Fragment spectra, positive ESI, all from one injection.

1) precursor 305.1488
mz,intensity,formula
136.0755,14,C8H10NO+ loss of C8H11NO3
138.0910,10,C8H12NO+ loss of C8H9NO3
164.0703,100,C9H10NO2+ loss of C7H11NO2
182.0810,21,C9H12NO3+ loss of C7H9NO
245.1281,19,C14H17N2O2+ loss of C2H4O2
251.1779,5,
269.1894,10,
287.1381,35,C16H19N2O3+ loss of H2O
287.1985,9,
305.1470,9,C16H21N2O4+ (precursor)
Annotation: Composition C16H21N2O4+; not identified further. Estimated probability 0.99. tR 509 s.

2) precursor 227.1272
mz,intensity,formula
85.0652,11,C5H9O+ loss of C7H10O3
121.1012,100,C9H13+ loss of C3H6O4
163.1115,25,C11H15O+ loss of CH2O2 + H2O
167.0701,20,C9H11O3+ loss of C3H8O
177.0544,18,
181.1220,17,C11H17O2+ loss of CH2O2
181.9503,9,
191.1064,33,C12H15O2+ loss of 2 H2O
209.1165,14,C12H17O3+ loss of H2O
227.1260,10,C12H19O4+ (precursor)
Annotation: Composition C12H19O4+; not identified further. Estimated probability 1.00. tR 509 s.

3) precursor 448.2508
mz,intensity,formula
126.0218,88,C2H8NO3S+
159.1165,59,C12H15+
161.1321,61,C12H17+
173.1322,31,C13H17+
199.1477,82,C15H19+
279.2102,31,C21H27+ loss of C4H11NO4S
281.2257,99,C21H29+ loss of C4H9NO4S
305.2256,42,C23H29+ loss of C2H9NO4S
323.2361,100,C23H31O+ loss of C2H7NO3S
448.2513,55,C25H38NO4S+ (precursor)
Annotation: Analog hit: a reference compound | CC(CC(=O)NCCS(=O)(=O)O)C1CCC2C3C(O)CC4CC(O)CCC4(C)C3CCC12C | [M+H-2H2O]+ | delta -2.0157 | -H2. Ion formula C25H38NO4S+. The link is tentative. tR 509 s.

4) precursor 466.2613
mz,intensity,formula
126.0218,89,C2H8NO3S+
159.1165,36,C12H15+
161.1321,36,C12H17+
199.1479,48,C15H19+
279.2102,27,C21H27+ loss of C4H13NO5S
281.2256,84,C21H29+ loss of C4H11NO5S
305.2255,37,C23H29+ loss of C2H11NO5S
323.2362,100,C23H31O+ loss of C2H9NO4S
341.2470,23,C23H33O2+ loss of C2H7NO3S
448.2505,50,C25H38NO4S+ loss of H2O
Annotation: Composition C25H40NO5S+; not identified further. Class: Steroids and steroid derivatives. Estimated probability 0.99. tR 510 s.

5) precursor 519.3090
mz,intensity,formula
126.0219,52,C2H8NO3S+
161.1321,12,C12H17+
279.2101,12,
281.2261,25,C21H29+
305.2256,23,
323.2364,77,
341.2466,20,C23H33O2+ loss of C2H14N2O5S
448.2509,100,C25H38NO4S+ loss of H9NO3
466.2615,30,C25H40NO5S+ loss of 2 H2O + NH3
484.2721,15,C25H42NO6S+ loss of H2O + NH3
Annotation: Ion C25H47N2O7S+, likely [M+NH4]+ of C25H43NO7S; structure open. Class: Steroids and steroid derivatives. Estimated probability 0.91. tR 510 s.
Candidates for C25H43NO7S [M+NH4]+, with the chance of each: CC(CC(=O)NCCS(=O)(=O)O)C1CCC2C3C(O)C(O)C4CC(O)CCC4(C)C3CCC12C (in silico) 15%; CC(CC(=O)NCCS(=O)(=O)O)C1CCC2C3C(O)CC4CC(O)CCC4(C)C3CC(O)C12C 5%; something else 80%

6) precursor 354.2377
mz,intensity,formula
70.0657,65,C4H8N+
72.0813,6,C4H10N+
84.0811,19,C5H10N+
86.0968,37,C5H12N+
98.0966,28,C6H12N+
137.0594,8,C8H9O2+
167.1540,100,C10H19N2+ loss of C8H13NO4
195.1490,67,C11H19N2O+ loss of C7H13NO3
223.1437,38,C12H19N2O2+ loss of C6H13NO2
257.1857,14,C13H25N2O3+ loss of C5H7NO
Annotation: Ion C18H32N3O4+, likely [M+H]+ of C18H31N3O4; structure open. Class: Carboxylic acids and derivatives. Estimated probability 0.93. tR 510 s.

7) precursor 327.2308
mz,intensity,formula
81.0702,47,C6H9+
86.0966,24,
107.0857,26,C8H11+
121.1009,28,C9H13+
199.1474,35,C15H19+ loss of C7H12O2
251.1789,35,C19H23+ loss of C3H8O2
291.2101,24,C22H27+ loss of 2 H2O
292.1180,25,
309.2204,98,C22H29O+ loss of H2O
327.2325,100,C22H31O2+ (precursor)
Annotation: The ion is best explained as C22H31O2+. tR 512 s.

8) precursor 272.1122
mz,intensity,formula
70.0657,7,
84.0811,7,
112.0758,13,
140.0706,5,
177.0545,11,C10H9O3+ loss of C2H9NO3
179.0336,9,C9H7O4+ loss of C3H11NO2
191.0699,30,C11H11O3+ loss of CH7NO3
209.0806,100,C11H13O4+ loss of CH5NO2
219.0649,30,C12H11O4+ loss of 2 H2O + NH3
237.0752,31,C12H13O5+ loss of H2O + NH3
Annotation: Composition C12H18NO6+; not identified further. Estimated probability 1.00. tR 513 s.

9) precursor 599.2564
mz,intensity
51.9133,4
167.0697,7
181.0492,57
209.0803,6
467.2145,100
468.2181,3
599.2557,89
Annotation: Unknown. tR 513 s.

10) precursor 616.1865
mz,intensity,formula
86.0967,3,
163.0751,2,
167.0700,25,C9H11O3+
177.0541,2,
181.0493,100,C9H9O4+
193.0860,3,
209.0805,19,C11H13O4+
Annotation: Ion C26H34NO16+, likely [M+NH4]+ of C26H30O16; structure open. Estimated probability 0.95. tR 514 s.

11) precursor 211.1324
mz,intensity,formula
69.0704,13,C5H9+ loss of C7H10O3
71.0497,11,C4H7O+ loss of C8H12O2
133.1010,100,C10H13+ loss of C2H6O3
147.1166,26,C11H15+ loss of CH2O2 + H2O
151.1115,72,C10H15O+ loss of C2H4O2
155.0699,22,C8H11O3+ loss of C4H8
175.1114,20,C12H15O+ loss of 2 H2O
193.0856,13,
193.1221,44,C12H17O2+ loss of H2O
211.1314,27,C12H19O3+ (precursor)
Annotation: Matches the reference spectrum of Jasmonic acid. Formula C12H18O3, ion [M+H]+, structure O=C(O)CC1CCC(=O)C1CC=CCC. Compound class: Lipids and lipid-like molecules / Fatty Acyls. tR 514 s.

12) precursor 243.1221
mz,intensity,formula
119.0855,42,C9H11+ loss of C3H8O5
125.0596,6,C7H9O2+ loss of C5H10O3
133.1010,11,C10H13+ loss of C2H6O5
137.0958,11,C9H13O+ loss of C3H6O4
161.0958,39,C11H13O+ loss of CH6O4
165.0907,57,C10H13O2+ loss of C2H6O3
179.1064,100,C11H15O2+ loss of CH2O2 + H2O
189.0907,19,C12H13O2+ loss of 3 H2O
207.1012,28,C12H15O3+ loss of 2 H2O
225.1113,9,C12H17O4+ loss of H2O
Annotation: Ion C12H19O5+, likely [M+H]+ of C12H18O5; structure open. Estimated probability 0.88. tR 514 s.

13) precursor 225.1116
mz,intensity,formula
107.0857,13,C8H11+ loss of C4H6O4
119.0855,100,C9H11+ loss of C3H6O4
125.0596,10,C7H9O2+ loss of C5H8O2
133.1010,27,C10H13+ loss of C2H4O4
137.0959,36,C9H13O+ loss of C3H4O3
147.0801,10,C10H11O+ loss of C2H6O3
161.0958,49,C11H13O+ loss of CH2O2 + H2O
165.0907,44,C10H13O2+ loss of C2H4O2
179.1063,57,C11H15O2+ loss of CH2O2
189.0906,10,C12H13O2+ loss of 2 H2O
Annotation: Ion C12H17O4+, likely [M+H]+ of C12H16O4; structure open. Estimated probability 0.72. tR 515 s.

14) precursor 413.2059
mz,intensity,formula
70.0657,24,C4H8N+
72.0813,60,C4H10N+
86.0966,10,C5H12N+
273.1227,9,C15H17N2O3+ loss of C8H12O2
324.1220,22,C19H18NO4+ loss of C4H11NO
325.1049,12,
377.2801,10,
395.1961,100,C23H27N2O4+ loss of H2O
396.1785,19,
413.2044,48,C23H29N2O5+ (precursor)
Annotation: Composition C23H29N2O5+; not identified further. Estimated probability 0.99. tR 515 s.

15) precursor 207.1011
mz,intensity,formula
91.0545,14,C7H7+ loss of C5H8O3
119.0855,49,C9H11+ loss of C3H4O3
125.0597,20,C7H9O2+ loss of C5H6O
133.1010,28,C10H13+ loss of C2H2O3
143.0854,14,C11H11+ loss of CH2O2 + H2O
161.0958,100,C11H13O+ loss of CH2O2
163.1114,15,C11H15O+ loss of CO2
179.1063,29,C11H15O2+ loss of CO
189.0907,39,C12H13O2+ loss of H2O
207.1006,24,C12H15O3+ (precursor)
Annotation: Composition C12H15O3+; not identified further. Estimated probability 1.00. tR 515 s.

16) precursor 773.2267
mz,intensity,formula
167.0700,100,C9H11O3+
177.0544,15,C10H9O3+
209.0805,63,C11H13O4+
307.0596,12,C18H11O5+
325.0700,20,C18H13O6+
337.0696,25,C19H13O6+
379.0804,22,C21H15O7+
391.0804,41,C22H15O7+
409.0911,18,C22H17O8+
587.1534,17,
Annotation: Ion C37H41O18+, likely [M+H]+ of C37H40O18; structure open. Class: Flavonoids. Estimated probability 0.98. tR 516 s.
Candidates for C37H40O18 [M+H]+, with the chance of each: COc1cc(CCC(=O)OC2C(c3c(O)c(C4OC(CO)C(O)C(O)C4O)c(O)c4c(=O)cc(-c5ccc(O)cc5)oc34)OCC(O)C2O)cc(OC)c1O (in silico) 10%; COc1cc(CCC(=O)OC2C(c3c(O)c(C4OC(CO)C(O)C(O)C4O)c4oc(-c5ccc(O)cc5)cc(=O)c4c3O)OCC(O)C2O)cc(OC)c1O (in silico) 3%; something else 87%

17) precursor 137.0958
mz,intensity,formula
67.0547,9,C5H7+ loss of C4H6O
81.0703,17,C6H9+ loss of C3H4O
91.0545,22,C7H7+ loss of C2H6O
93.0702,17,C7H9+ loss of C2H4O
95.0858,16,C7H11+ loss of C2H2O
109.0649,16,C7H9O+ loss of C2H4
110.0602,19,
119.0855,24,C9H11+ loss of H2O
122.0363,11,
137.0959,100,C9H13O+ (precursor)
Annotation: Composition C9H13O+; not identified further. Estimated probability 1.00. Co-elutes with scan 13, which gives this ion as a fragment: possibly formed in the source. tR 516 s.

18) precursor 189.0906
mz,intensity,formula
84.0811,9,
91.0545,14,C7H7+ loss of C5H6O2
117.0699,10,C9H9+ loss of C3H4O2
133.1011,19,C10H13+ loss of C2O2
143.0852,17,C11H11+ loss of CH2O2
148.0178,9,
149.0232,13,
161.0958,100,C11H13O+ loss of CO
166.0288,44,
189.0906,69,C12H13O2+ (precursor)
Annotation: Composition C12H13O2+; not identified further. Estimated probability 1.00. Co-elutes with scan 12, which gives this ion as a fragment: possibly formed in the source. tR 516 s.

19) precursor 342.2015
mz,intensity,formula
70.0656,13,C4H8N+
72.0813,96,C4H10N+
84.0447,10,C4H6NO+
86.0968,50,C5H12N+
116.0706,14,C5H10NO2+
118.0863,100,C5H12NO2+
129.0657,22,C5H9N2O2+
197.1282,92,C10H17N2O2+ loss of C6H11NO3
209.0312,9,
325.1060,12,
Annotation: Composition C16H28N3O5+; not identified further. Estimated probability 1.00. tR 517 s.
Candidates, with the chance of each: Glu-Ile-Val, CCC(C)C(NC(=O)C(N)CCC(=O)O)C(=O)NC(C(=O)O)C(C)C as [M+H-H2O]+ 11%; CCC(C)C(NC(=O)C1CCC(=O)N1)C(=O)NC(C(=O)O)C(C)C as [M+H]+ (in silico) 9%; something else 80%

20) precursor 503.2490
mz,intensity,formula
72.0813,43,C4H10N+
114.1027,100,C5H12N3+
131.1290,52,C5H15N4+
137.0596,10,C8H9O2+
327.1215,21,
345.1322,23,C19H21O6+ loss of C6H14N4O
355.1162,22,C18H17N3O5+•
444.2011,14,C24H30NO7+ loss of CH5N3
486.2218,12,C25H32N3O7+ loss of NH3
503.2491,94,C25H35N4O7+ (precursor)
Annotation: Ion C25H35N4O7+, likely [M+H]+ of C25H34N4O7; structure open. Estimated probability 0.95. tR 517 s.

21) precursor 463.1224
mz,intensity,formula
313.0700,100,C17H13O6+ loss of C5H10O5
343.0805,81,C18H15O7+ loss of C4H8O4
353.1018,18,C20H17O6+ loss of C2H6O5
367.0804,52,C20H15O7+ loss of C2H8O4
379.0803,18,C21H15O7+ loss of CH8O4
381.0977,7,C21H17O7+ loss of CH6O4
391.0797,18,C22H15O7+ loss of H8O4
397.0901,10,
409.0909,29,C22H17O8+ loss of 3 H2O
427.1026,17,C22H19O9+ loss of 2 H2O
Annotation: Composition C22H23O11+; not identified further. Class: Flavonoids. Estimated probability 1.00. tR 517 s.

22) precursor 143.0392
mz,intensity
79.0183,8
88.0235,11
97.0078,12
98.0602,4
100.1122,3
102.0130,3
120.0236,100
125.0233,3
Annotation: No annotation. tR 517 s.

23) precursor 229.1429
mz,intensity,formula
69.0704,12,C5H9+ loss of C7H12O4
93.0702,10,C7H9+ loss of C5H12O4
133.1010,100,C10H13+ loss of C2H8O4
137.0596,9,
147.1165,27,C11H15+ loss of CH6O4
151.1115,84,C10H15O+ loss of C2H6O3
155.0701,26,C8H11O3+ loss of C4H10O
175.1116,19,C12H15O+ loss of 3 H2O
193.1221,42,C12H17O2+ loss of 2 H2O
211.1323,26,C12H19O3+ loss of H2O
Annotation: Ion C12H21O4+, likely [M+H]+ of C12H20O4; structure open. Estimated probability 0.93. tR 518 s.
Candidates for C12H20O4 [M+H]+, with the chance of each: 11-hydroxy-9,10-dihydrojasmonic acid, CC(O)CCCC1C(=O)CCC1CC(=O)O 9%; 12-hydroxy-9,10-dihydrojasmonic acid, O=C(O)CC1CCC(=O)C1CCCCCO 6%; CCC(O)CCC1C(=O)CCC1CC(=O)O (in silico) 3%; something else 82%

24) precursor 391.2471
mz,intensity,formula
70.0656,13,
71.0861,18,C5H11+
81.0703,14,C6H9+
149.0231,100,C8H5O3+
277.1939,14,C21H25+ loss of C2H10O5
295.2048,15,C21H27O+ loss of C2H8O4
319.2039,25,
337.2154,68,C23H29O2+ loss of 3 H2O
355.2259,55,C23H31O3+ loss of 2 H2O
373.2370,51,C23H33O4+ loss of H2O
Annotation: Precursor ion composition C23H35O5+; no structure assigned. tR 519 s.

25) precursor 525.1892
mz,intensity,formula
72.0813,30,C4H10N+
137.0593,16,C8H9O2+
179.0699,4,
249.1595,3,
250.1433,79,C14H20NO3+
267.1698,100,C14H23N2O3+
268.1727,3,
445.2327,10,C24H33N2O6+ loss of SO3
Annotation: Ion C24H33N2O9S+, likely [M+H]+ of C24H32N2O9S; structure open. Estimated probability 0.93. tR 519 s.
Candidates for C24H32N2O9S [M+H]+, with the chance of each: COc1cc(CCC(=O)NCCCCNC(=O)CCc2ccc(OS(=O)(=O)O)c(OC)c2)ccc1O (in silico) 22%; something else 78%

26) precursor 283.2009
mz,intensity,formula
82.0655,100,C5H8N+
84.0812,99,C5H10N+ loss of C10H17NO3
98.0603,5,C5H8NO+ loss of C10H19NO2
130.0861,35,C6H12NO2+ loss of C9H15NO
154.1224,12,C9H16NO+ loss of C6H11NO2
156.1380,8,C9H18NO+ loss of C6H9NO2
168.1378,6,C10H18NO+ loss of C5H9NO2
219.1851,38,C14H23N2+ loss of CH2O2 + H2O
237.1957,81,C14H25N2O+ loss of CH2O2
283.2010,36,C15H27N2O3+ (precursor)
Annotation: Composition C15H27N2O3+; not identified further. Class: Carboxylic acids and derivatives. Estimated probability 0.96. tR 519 s.

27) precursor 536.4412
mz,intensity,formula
72.0813,17,C4H10N+
225.0760,1,
412.3204,1,
430.3306,4,
447.3569,2,C27H47N2O3+ loss of C4H11NO
448.3412,32,C27H46NO4+ loss of C4H12N2
465.3679,12,C27H49N2O4+ loss of C4H9N
519.4150,47,C31H55N2O4+ loss of NH3
520.4182,2,
536.4416,100,C31H58N3O4+ (precursor)
Annotation: Ion C31H58N3O4+, likely [M+H]+ of C31H57N3O4; structure open. Class: Steroids and steroid derivatives. Estimated probability 0.97. tR 521 s.
Candidates for C31H57N3O4 [M+H]+, with the chance of each: CC(CCC(=O)NCCCNCCCCN)C1CCC2C3C(O)C(O)C4CC(O)CCC4(C)C3CCC12C (in silico) 16%; Spermidine-CA, CC(CCC(=O)NCCCNCCCCN)C1CCC2C3C(O)CC4CC(O)CCC4(C)C3CC(O)C12C (in silico) 3%; something else 81%

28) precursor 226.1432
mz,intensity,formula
69.0705,17,C5H9+ loss of C7H11NO3
70.0657,11,C4H8N+ loss of C8H12O3
76.0398,36,C2H6NO2+ loss of C10H14O
81.0705,14,C6H9+ loss of C6H11NO3
109.1013,100,C8H13+ loss of C4H7NO3
123.1168,30,C9H15+ loss of C3H5NO3
151.1116,15,C10H15O+ loss of C2H5NO2
161.9689,16,
180.1378,17,C11H18NO+ loss of CH2O2
226.1435,17,C12H20NO3+ (precursor)
Annotation: Composition C12H20NO3+; not identified further. Class: Carboxylic acids and derivatives. Estimated probability 1.00. tR 522 s.

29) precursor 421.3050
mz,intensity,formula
84.0812,44,C5H10N+
130.0861,38,C6H12NO2+
259.1648,2,
274.2156,3,
292.2265,100,C18H30NO2+ loss of C6H11NO2
293.2301,3,
311.1592,2,
376.2841,8,C23H38NO3+ loss of CH3NO
385.1961,6,
421.3053,71,C24H41N2O4+ (precursor)
Annotation: Best ion formula, uncertain: C24H41N2O4+. Estimated probability 0.73. tR 522 s.

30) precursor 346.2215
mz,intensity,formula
60.0815,16,C3H10N+
85.0288,62,C4H5O2+
86.0968,4,
139.1115,24,C9H15O+
144.1018,5,C7H14NO2+
157.1221,8,C9H17O2+ loss of C8H15NO4
173.1284,12,
241.1429,100,C13H21O4+ loss of C4H11NO2
287.1484,7,C14H23O6+ loss of C3H9N
346.2217,60,C17H32NO6+ (precursor)
Annotation: CAR 10:1;O2, C17H31NO6, [M+H]+; acylcarnitine by its class-specific fragments. tR 523 s.

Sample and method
Organism: Mus musculus
This injection: treatment: high-fat diet
Study: The effect of Hyperoside in High-fat Fed mus on Metabolism
